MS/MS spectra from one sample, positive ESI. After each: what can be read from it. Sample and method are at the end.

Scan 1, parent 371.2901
55.055; 1 / 57.070; 7 "C4H9+" / 69.071; 2 / 71.086; 10 "C5H11+" / 81.070; 2 / 83.086; 2 / 93.070; 2 / 95.086; 7 "C7H11+" / 97.102; 1 / 99.044; 2 / 103.984; 1 / 107.085; 1 / 108.081; 1 / 109.101; 8 "C8H13+" / 119.086; 3 / 121.102; 5 "C9H13+" / 136.112; 31 "C9H14N+" / 137.096; 13 "C9H13O+" / 154.123; 3 / 155.107; 30 "C9H15O2+" / 164.107; 18 "C10H14NO+" / 182.118; 100 "C10H16NO2+" / 200.128; 72 "C10H18NO3+" / 201.112; 2 / 242.139; 8 "C12H20NO4+" / 268.300; 9 "C18H38N+" / 312.254; 9 "C18H34NO3+ loss of C2H5NO"
Interpretation: Ion C20H39N2O4+, likely [M+NH4]+ of C20H35NO4; structure open. Likely class: Fatty Acyls. Estimated probability 0.97. Observed at 585 s.

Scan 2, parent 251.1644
54.000; 2 / 57.070; 43 "C4H9+" / 68.920; 2 / 81.070; 3 / 95.085; 2 / 139.039; 10 "C7H7O3+" / 161.096; 2 / 175.805; 2 / 186.965; 6 / 195.102; 73 "C11H15O3+ loss of C4H8" / 204.930; 3 / 205.039; 3 / 209.945; 4 / 209.982; 4 / 227.946; 2 / 233.154; 3 "C15H21O2+ loss of H2O" / 251.164; 100 "precursor"
Interpretation: The ion is C15H23O3+. Likely class: Benzene and substituted derivatives. Estimated probability 1.00. Observed at 483 s.

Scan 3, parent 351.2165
59.050; 22 "C3H7O+" / 93.070; 14 "C7H9+" / 95.086; 21 "C7H11+" / 109.101; 18 "C8H13+" / 121.101; 19 "C9H13+" / 133.101; 15 "C10H13+" / 145.102; 26 "C11H13+" / 149.096; 32 "C10H13O+" / 159.117; 19 "C12H15+" / 171.117; 14 "C13H15+" / 173.133; 21 "C13H17+" / 197.133; 13 / 199.148; 34 "C15H19+" / 201.164; 38 "C15H21+" / 217.159; 60 "C15H21O+" / 227.180; 36 "C17H23+" / 241.196; 23 "C18H25+" / 245.190; 31 "C17H25O+" / 247.170; 23 "C16H23O2+" / 251.180; 19 "C19H23+" / 259.206; 21 "C18H27O+ loss of C2H4O4" / 269.190; 85 "C19H25O+ loss of CH6O4" / 271.060; 34 / 273.185; 12 "C18H25O2+ loss of C2H6O3" / 287.201; 100 "C19H27O2+ loss of CH2O2 + H2O" / 315.196; 39 "C20H27O3+ loss of 2 H2O" / 333.207; 48 "C20H29O4+ loss of H2O" / 351.214; 32 "precursor"
Interpretation: The ion is C20H31O5+. Estimated probability 1.00. Observed at 388 s.

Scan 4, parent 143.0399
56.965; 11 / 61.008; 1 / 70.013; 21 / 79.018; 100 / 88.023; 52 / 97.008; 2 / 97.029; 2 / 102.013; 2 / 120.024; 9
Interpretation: Unassigned. Observed at 246 s.

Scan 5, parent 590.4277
57.070; 17 "C4H9+" / 71.086; 44 "C5H11+" / 75.058; 5 / 76.083; 4 / 85.101; 26 "C6H13+" / 87.044; 13 "C4H7O2+" / 89.060; 100 / 98.118; 4 / 121.065; 27 "C8H9O+" / 122.865; 5 / 133.086; 74 / 147.081; 11 "C10H11O+" / 149.096; 6 "C10H13O+" / 165.091; 17 "C10H13O2+" / 177.112; 21 / 191.104; 5 / 203.804; 5 / 209.117; 8 "C12H17O3+" / 247.206; 23 "C17H27O+" / 291.232; 38 "C19H31O2+" / 407.010; 6
Interpretation: Ion C31H60NO9+, likely [M+NH4]+ of C31H56O9; structure open. Likely class: Phenol ethers. Estimated probability 0.98. Observed at 566 s.
Candidates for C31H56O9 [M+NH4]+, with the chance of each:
42% CCCCCCCCCc1ccc(OCCOCCOCCOCCOCCOCCOCCOCCO)cc1
7% CCCCCCC(C)(C)c1ccc(OCCOCCOCCOCCOCCOCCOCCOCCO)cc1
3% CCC(C)CCC(CC)c1ccc(OCCOCCOCCOCCOCCOCCOCCOCCO)cc1
48% other

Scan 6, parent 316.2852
57.070; 5 "C4H9+" / 67.055; 7 "C5H7+" / 69.070; 5 "C5H9+" / 71.086; 5 "C5H11+" / 74.024; 39 "C2H4NO2+" / 81.070; 16 "C6H9+" / 83.086; 7 "C6H11+" / 95.086; 14 "C7H11+" / 97.101; 6 "C7H13+" / 109.101; 11 "C8H13+" / 123.118; 3 / 252.269; 100 "C17H34N+ loss of CH2O2 + H2O" / 270.280; 61 "C17H36NO+ loss of CH2O2" / 298.275; 63 "C18H36NO2+ loss of H2O" / 316.285; 27 "precursor"
Interpretation: Ion C18H38NO3+, likely [M+H]+ of C18H37NO3; structure open. Estimated probability 0.98. Observed at 479 s.
Candidates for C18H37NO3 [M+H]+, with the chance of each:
30% 2-amino-3-hydroxyoctadecanoic acid, CCCCCCCCCCCCCCCC(O)C(N)C(=O)O
11% 2-amino-18-hydroxyoctadecanoic acid, NC(CCCCCCCCCCCCCCCCO)C(=O)O
6% 2-amino-12-hydroxyoctadecanoic acid, CCCCCCC(O)CCCCCCCCCC(N)C(=O)O
53% other

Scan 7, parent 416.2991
57.034; 2 / 57.070; 5 "C4H9+" / 71.086; 6 "C5H11+" / 75.044; 3 / 79.055; 2 / 81.070; 2 / 83.049; 2 / 91.891; 1 / 95.086; 2 / 96.089; 1 / 97.065; 2 / 107.049; 7 "C7H7O+" / 108.052; 2 / 125.060; 16 "C7H9O2+" / 135.044; 7 "C8H7O2+" / 153.055; 60 "C8H9O3+" / 171.065; 100 "C8H11O4+" / 181.050; 1 / 181.122; 1 / 209.118; 1 / 227.105; 1 / 227.128; 36 "C12H19O4+" / 283.190; 2 / 339.254; 1
Interpretation: The ion is C22H42NO6+. Likely class: Carboxylic acids and derivatives. Estimated probability 0.94. Observed at 611 s.

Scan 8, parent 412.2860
76.040; 38 "C2H6NO2+" / 81.070; 8 "C6H9+" / 95.086; 9 "C7H11+" / 105.070; 9 "C8H9+" / 107.086; 12 "C8H11+" / 119.086; 7 "C9H11+" / 131.085; 7 "C10H11+" / 133.101; 9 "C10H13+" / 145.102; 10 "C11H13+" / 158.081; 25 "C7H12NO3+" / 159.117; 18 "C12H15+" / 171.117; 8 "C13H15+" / 173.132; 7 "C13H17+" / 187.148; 7 "C14H19+" / 197.132; 8 "C15H17+" / 199.149; 18 "C15H19+" / 209.132; 38 "C16H17+" / 211.149; 10 "C16H19+" / 213.164; 26 "C16H21+" / 225.164; 8 "C17H21+" / 227.144; 19 "C16H19O+" / 227.180; 18 "C17H23+" / 229.160; 8 "C16H21O+" / 241.195; 11 "C18H25+" / 295.243; 8 / 319.243; 49 "C24H31+ loss of C2H7NO3" / 337.253; 77 "C24H33O+ loss of C2H5NO2" / 412.285; 100 "precursor"
Interpretation: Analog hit: Glycoursodeoxycholic acid | CC(CCC(=O)NCC(=O)O)C1CCC2C3C(O)CC4CC(O)CCC4(C)C3CCC12C | [M+H-2H2O]+ | delta -2.0157 | -H2. That gives C26H38NO3+. The link is tentative. Observed at 387 s.

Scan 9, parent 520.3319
57.061; 2 / 72.081; 4 / 84.081; 6 / 86.097; 6 / 87.044; 11 "C4H7O2+" / 89.060; 100 "C4H9O2+" / 110.072; 9 / 129.103; 3 / 131.071; 4 / 133.086; 53 "C6H13O3+" / 143.138; 2 / 177.112; 15 "C8H17O4+" / 185.166; 3 / 348.687; 3 / 405.233; 3 / 503.309; 3
Interpretation: The ion is C22H50NO12+. Likely class: Organooxygen compounds. Estimated probability 0.98. Observed at 224 s.

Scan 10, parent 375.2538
57.070; 6 "C4H9+" / 70.098; 1 / 71.086; 7 "C5H11+" / 75.044; 1 / 91.886; 2 / 91.891; 2 / 94.986; 2 / 129.070; 2 / 143.086; 100 "C11H11+" / 171.117; 12 "C13H15+" / 189.091; 44 "C12H13O2+" / 199.112; 11 "C14H15O+" / 217.123; 11 "C14H17O2+" / 227.107; 12 / 245.117; 7 "C15H17O3+" / 263.129; 3 / 301.216; 7 "C20H29O2+ loss of C3H6O2" / 329.251; 2
Interpretation: Best ion formula, uncertain: C23H35O4+. Estimated probability 0.65. Observed at 590 s.

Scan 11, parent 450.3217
89.060; 3 / 131.086; 2 / 133.086; 8 / 151.097; 2 / 159.117; 2 / 173.133; 100 "C13H17+" / 185.133; 7 "C14H17+" / 255.211; 31 "C19H27+" / 327.232; 20 / 417.660; 1 / 433.296; 2 / 438.073; 1
Interpretation: The ion is C26H44NO5+. Likely class: Prenol lipids. Estimated probability 1.00. Observed at 571 s.

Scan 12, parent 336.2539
55.055; 2 "C4H7+" / 57.070; 3 "C4H9+" / 67.055; 4 "C5H7+" / 69.070; 7 "C5H9+" / 71.086; 2 "C5H11+" / 81.070; 8 "C6H9+" / 83.086; 6 "C6H11+" / 93.070; 2 "C7H9+" / 95.086; 11 "C7H11+" / 97.101; 5 "C7H13+" / 100.076; 2 / 107.086; 2 "C8H11+" / 109.101; 8 "C8H13+" / 111.117; 2 "C8H15+" / 114.091; 2 "C6H12NO+" / 119.086; 2 / 121.101; 4 "C9H13+" / 123.117; 4 "C9H15+" / 133.101; 2 "C10H13+" / 135.117; 3 "C10H15+" / 147.117; 3 "C11H15+" / 149.133; 2 / 161.132; 2 "C12H17+" / 175.149; 2 / 224.128; 41 "C12H18NO3+" / 301.289; 4 / 319.300; 9 / 336.254; 100 "precursor"
Interpretation: The ion is C20H34NO3+. Estimated probability 0.98. Observed at 605 s.

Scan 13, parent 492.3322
64.995; 1 / 87.044; 22 "C4H7O2+" / 109.102; 2 / 173.133; 100 "C13H17+" / 185.133; 7 "C14H17+" / 238.767; 1 / 255.211; 23 "C19H27+" / 265.197; 2 / 294.067; 1 / 327.232; 33 "C22H31O2+"
Interpretation: Ion C28H46NO6+, likely [M+NH4]+ of C28H42O6; structure open. Likely class: Prenol lipids. Estimated probability 0.97. Observed at 600 s.
Candidates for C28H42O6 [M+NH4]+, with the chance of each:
21% CC(=O)OCCOCCOCCOC(=O)C1(C)CCCC2(C)c3ccc(C(C)C)cc3CCC12 (in silico)
79% other

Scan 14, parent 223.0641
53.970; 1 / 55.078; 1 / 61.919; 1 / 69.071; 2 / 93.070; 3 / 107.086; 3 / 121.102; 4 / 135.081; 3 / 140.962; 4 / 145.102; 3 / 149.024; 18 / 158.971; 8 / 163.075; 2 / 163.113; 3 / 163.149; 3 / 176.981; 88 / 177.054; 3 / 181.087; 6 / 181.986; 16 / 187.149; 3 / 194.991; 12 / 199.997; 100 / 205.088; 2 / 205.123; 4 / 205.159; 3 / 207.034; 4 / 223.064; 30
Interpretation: Not annotated. Observed at 363 s.

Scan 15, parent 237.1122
57.070; 34 "C4H9+" / 81.070; 5 "C6H9+" / 83.049; 6 "C5H7O+" / 83.085; 5 "C6H11+" / 111.044; 33 "C6H7O2+" / 111.081; 10 "C7H11O+" / 121.101; 5 "C9H13+" / 125.023; 6 "C6H5O3+" / 125.060; 9 "C7H9O2+" / 129.055; 5 "C6H9O3+" / 135.044; 6 "C8H7O2+" / 139.039; 5 "C7H7O3+ loss of C6H10O" / 153.055; 40 "C8H9O3+ loss of C5H8O" / 154.967; 5 / 163.039; 14 "C9H7O3+ loss of C4H10O" / 163.112; 5 "C11H15O+ loss of C2H2O3" / 164.096; 5 / 172.977; 21 / 173.101; 9 / 181.050; 73 "C9H9O4+ loss of C4H8" / 181.123; 7 "C11H17O2+ loss of C2O2" / 182.106; 6 / 191.107; 20 "C12H15O2+ loss of CH2O2" / 195.102; 16 "C11H15O3+ loss of C2H2O" / 209.117; 100 "C12H17O3+ loss of CO" / 213.923; 18 / 219.102; 16 "C13H15O3+ loss of H2O" / 237.112; 96 "precursor"
Interpretation: The ion is C13H17O4+. Estimated probability 0.99. Observed at 554 s.

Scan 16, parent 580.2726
55.055; 4 "C4H7+" / 69.070; 6 "C5H9+" / 71.086; 4 / 74.006; 100 "C2H4NS+" / 83.086; 9 "C6H11+" / 84.045; 6 "C4H6NO+" / 85.101; 6 "C6H13+" / 97.101; 17 "C7H13+" / 105.000; 4 / 111.117; 18 "C8H15+" / 112.039; 5 "C5H6NO2+" / 120.978; 13 / 123.043; 4 / 125.132; 5 "C9H17+" / 130.050; 13 "C5H8NO3+" / 131.046; 5 "C4H7N2O3+" / 155.962; 4 / 162.005; 13 "C5H8NOS2+" / 177.033; 62 / 189.999; 20 / 231.043; 10 / 234.899; 4 / 248.004; 9 "C8H10NO4S2+" / 348.204; 31 "C17H34NO2S2+" / 394.382; 4 / 451.230; 40 "C20H39N2O5S2+" / 461.863; 4 / 505.240; 16 "C23H41N2O6S2+ loss of C2H5NO2"
Interpretation: Ion C25H46N3O8S2+, likely [M+H]+ of C25H45N3O8S2; structure open. Likely class: Carboxylic acids and derivatives. Estimated probability 0.97. Observed at 503 s.
Candidates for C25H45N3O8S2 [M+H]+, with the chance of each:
19% CCCCCCCCCCCCOC(=O)CCSSCC(NC(=O)CCC(N)C(=O)O)C(=O)NCC(=O)O (in silico)
81% other

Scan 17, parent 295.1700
67.055; 4 / 69.070; 3 / 81.070; 4 / 91.054; 18 "C7H7+" / 93.070; 5 "C7H9+" / 95.086; 4 / 105.070; 100 "C8H9+" / 107.086; 3 / 109.101; 4 "C8H13+" / 117.070; 5 "C9H9+" / 119.086; 5 "C9H11+" / 121.101; 3 / 129.070; 4 "C10H9+" / 131.086; 38 "C10H11+" / 135.081; 3 / 135.117; 3 / 143.086; 21 "C11H11+" / 145.101; 3 / 151.112; 4 / 157.101; 4 / 171.117; 23 "C13H15+" / 181.102; 4 / 199.113; 5 "C14H15O+ loss of C6H8O" / 217.123; 6 "C14H17O2+ loss of C6H6" / 259.149; 3 / 277.161; 10 / 277.216; 9 / 295.174; 6
Interpretation: The ion is C20H23O2+. Estimated probability 1.00. Observed at 560 s.

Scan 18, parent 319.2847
57.070; 35 "C4H9+" / 69.070; 3 / 71.086; 26 "C5H11+" / 73.065; 2 "C4H9O+" / 81.070; 2 / 83.086; 2 / 85.101; 19 "C6H13+" / 89.060; 100 / 95.086; 3 / 97.101; 2 "C7H13+" / 99.117; 2 "C7H15+" / 107.070; 5 "C4H11O3+" / 109.101; 1 / 133.086; 20 / 151.097; 28 "C6H15O4+" / 245.225; 1 / 255.126; 3 / 273.137; 3 / 287.263; 1
Interpretation: [M+H]+ of Triethylene Glycol Monododecyl Ether (C18H38O4); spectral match. CCCCCCCCCCCCOCCOCCOCCO Chain, branch and double-bond positions are not determined. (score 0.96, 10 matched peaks). Observed at 576 s.

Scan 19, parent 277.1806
57.070; 8 "C4H9+" / 81.070; 5 "C6H9+" / 91.890; 2 / 93.070; 3 "C7H9+" / 95.086; 4 "C7H11+" / 107.086; 4 "C8H11+" / 109.101; 2 / 121.101; 5 "C9H13+" / 131.086; 2 / 133.102; 2 / 135.117; 3 / 159.117; 3 / 173.133; 4 "C13H17+" / 179.108; 5 / 183.116; 2 / 190.046; 2 / 213.023; 2 / 235.170; 78 "C15H23O2+ loss of C2H2O" / 236.168; 2 / 240.964; 2 / 259.207; 2 / 277.181; 100 "precursor"
Interpretation: The ion is C17H25O3+. Estimated probability 1.00. Observed at 558 s.

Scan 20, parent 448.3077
76.040; 35 "C2H6NO2+" / 85.065; 7 "C5H9O+" / 95.086; 10 "C7H11+" / 105.070; 9 "C8H9+" / 107.086; 9 "C8H11+" / 109.101; 7 "C8H13+" / 121.101; 7 "C9H13+" / 145.101; 9 "C11H13+" / 147.117; 9 "C11H15+" / 158.082; 23 "C7H12NO3+" / 159.117; 11 "C12H15+" / 199.149; 18 "C15H19+" / 209.133; 27 "C16H17+" / 211.149; 10 "C16H19+" / 213.164; 19 "C16H21+" / 223.149; 8 "C17H19+" / 225.164; 10 "C17H21+" / 227.143; 28 "C16H19O+" / 227.180; 12 "C17H23+" / 237.165; 7 "C18H21+" / 241.159; 8 "C17H21O+" / 241.194; 8 / 295.206; 9 / 319.243; 41 "C24H31+" / 337.253; 66 "C24H33O+" / 371.258; 9 "C24H35O3+ loss of C2H7NO2" / 412.285; 100 "C26H38NO3+ loss of 2 H2O" / 430.297; 19 "C26H40NO4+ loss of H2O"
Interpretation: Best ion formula, uncertain: C26H42NO5+. Another ion of the same compound would help confirm this. Estimated probability 0.74. Observed at 387 s.

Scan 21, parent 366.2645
57.070; 9 "C4H9+" / 71.086; 8 "C5H11+" / 81.070; 2 / 93.070; 3 / 95.049; 2 / 95.086; 4 / 96.044; 6 "C5H6NO+" / 106.065; 2 / 107.086; 3 / 111.044; 7 "C6H7O2+" / 121.101; 27 "C9H13+" / 123.117; 2 / 125.060; 7 "C7H9O2+" / 131.086; 3 / 134.096; 9 "C9H12N+" / 139.112; 4 "C9H15O+" / 148.112; 11 "C10H14N+" / 149.096; 14 "C10H13O+" / 158.097; 3 / 166.123; 15 "C10H16NO+" / 167.107; 19 "C10H15O2+" / 176.107; 23 "C11H14NO+" / 194.118; 100 "C11H16NO2+" / 212.128; 80 "C11H18NO3+" / 213.112; 1 / 237.161; 1 / 254.140; 3 / 324.254; 12 "C19H34NO3+ loss of C2H2O"
Interpretation: The ion is C21H36NO4+. Estimated probability 0.97. Observed at 592 s.

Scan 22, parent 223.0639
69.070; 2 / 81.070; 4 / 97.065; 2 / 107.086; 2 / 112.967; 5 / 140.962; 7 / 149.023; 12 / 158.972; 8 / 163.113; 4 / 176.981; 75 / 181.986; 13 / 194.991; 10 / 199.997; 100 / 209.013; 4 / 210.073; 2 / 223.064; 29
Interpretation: Unassigned. Observed at 505 s.

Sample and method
Organism or sample type: Mus musculus
Acquired on: Q Exactive
Study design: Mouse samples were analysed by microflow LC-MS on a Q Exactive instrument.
Preparation in this study: Microflow LC on a Q Exactive.
Method: microflow LC, Q Exactive
Dataset: 07192021 samples QE data
